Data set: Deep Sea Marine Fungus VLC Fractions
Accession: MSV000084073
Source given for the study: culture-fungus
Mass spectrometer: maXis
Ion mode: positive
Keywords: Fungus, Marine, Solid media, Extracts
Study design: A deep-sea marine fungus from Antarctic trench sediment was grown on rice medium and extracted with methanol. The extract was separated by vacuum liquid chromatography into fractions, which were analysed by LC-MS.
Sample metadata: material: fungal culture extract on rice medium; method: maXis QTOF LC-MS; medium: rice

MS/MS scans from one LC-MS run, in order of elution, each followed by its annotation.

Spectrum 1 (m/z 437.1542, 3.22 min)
**15-50%** 151.0382 [C8H7O3+] 179.0330 [C9H7O4+] 194.0440 [C9H8NO4+] 195.0283 [C9H7O5+] 298.1059 [C17H16NO4+ (loss of C3H9NO5)] 317.0655 [C16H13O7+ (loss of C4H12N2O2)] 324.0695 [C14H14NO8+ (loss of C6H11NO)] 371.0392
**above 50% of base peak** 262.1068 [C14H16NO4+ (loss of C6H9NO5)] 437.1544 [precursor]
ID: Formula only (level 4): C20H24N2O9, [M+H]+.

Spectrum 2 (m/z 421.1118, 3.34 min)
**4-15%** 211.0592 [C10H11O5+] 227.0689 [C14H11O3+ (loss of C6H10O7)]
**15-50%** 151.0389 [C8H7O3+] 273.0740 [C15H13O5+ (loss of C5H8O5)] 301.0700 [C16H13O6+ (loss of C4H8O4)] 329.0651 [C17H13O7+ (loss of C3H8O3)] 358.0630 389.0867 391.0640 [C18H15O10+ (loss of C2H6)]
**above 50% of base peak** 357.0597 [C18H13O8+ (loss of C2H8O2)]
ID: C20H21O10+; most likely C20H20O10 as [M+H]+. No structure assigned.

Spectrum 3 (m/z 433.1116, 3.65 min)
**4-15%** 281.0444 [C16H9O5+ (loss of C5H12O5)] 298.0463 [C16H10O6+•] 309.0382 313.0698 [C17H13O6+ (loss of C4H8O4)] 341.0655 [C18H13O7+ (loss of C3H8O3)] 369.0600 [C19H13O8+ (loss of C2H8O2)]
**15-50%** 373.0909 [C19H17O8+ (loss of C2H4O2)] 402.0901 433.1122 [precursor]
**above 50% of base peak** 401.0861 [C20H17O9+ (loss of CH4O)]
ID: The ion is C21H21O10+.

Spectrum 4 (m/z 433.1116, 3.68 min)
**4-15%** 298.0466 309.0392 313.0694 [C17H13O6+ (loss of C4H8O4)] 315.0855 [C17H15O6+ (loss of C4H6O4)]
**15-50%** 341.0656 369.0596 [C19H13O8+ (loss of C2H8O2)] 373.0909 [C19H17O8+ (loss of C2H4O2)] 402.0891
**above 50% of base peak** 401.0861 [C20H17O9+ (loss of CH4O)] 433.1115 [precursor]
ID: The ion is C21H21O10+.

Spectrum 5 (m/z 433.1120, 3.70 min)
**4-15%** 313.0699 [C17H13O6+ (loss of C4H8O4)] 331.0823
**15-50%** 309.0381 341.0648 [C18H13O7+ (loss of C3H8O3)] 359.0749 [C18H15O8+ (loss of C3H6O2)] 369.0595 [C19H13O8+ (loss of C2H8O2)] 373.0914 [C19H17O8+ (loss of C2H4O2)] 402.0882 433.1112 [precursor]
**above 50% of base peak** 401.0856 [C20H17O9+ (loss of CH4O)]
ID: The ion is C21H21O10+.

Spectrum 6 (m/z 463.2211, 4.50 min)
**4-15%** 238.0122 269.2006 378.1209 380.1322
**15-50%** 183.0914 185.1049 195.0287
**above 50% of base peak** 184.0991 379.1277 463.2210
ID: Unknown.

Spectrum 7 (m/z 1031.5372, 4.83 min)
**4-15%** 136.0751 [C8H10NO+] 184.2049 [C12H26N+] 199.1069 [C9H15N2O3+] 227.1022 278.1117 [C13H16N3O4+] 307.0917 1013.5281 [C48H73N10O14+ (loss of H2O)] 1015.5151 [C48H73N9O15+•]
**15-50%** 1014.5118 [C48H72N9O15+ (loss of NH3)]
**above 50% of base peak** 1031.5378 [precursor]
ID: C48H75N10O15+; most likely C48H74N10O15 as [M+H]+. No structure assigned. Likely class: Carboxylic acids and derivatives.

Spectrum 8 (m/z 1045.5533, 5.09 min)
**4-15%** 136.0748 [C8H10NO+] 198.2211 [C13H28N+] 199.1062 [C9H15N2O3+] 227.1028 [C11H11N6+] 314.1342 410.2998 [C22H40N3O4+] 1027.5471 1029.5380
**15-50%** 1028.5293 [C49H74N9O15+ (loss of NH3)]
**above 50% of base peak** 1045.5543 [precursor]
ID: C49H77N10O15+; most likely C49H76N10O15 as [M+H]+. No structure assigned. Likely class: Carboxylic acids and derivatives.
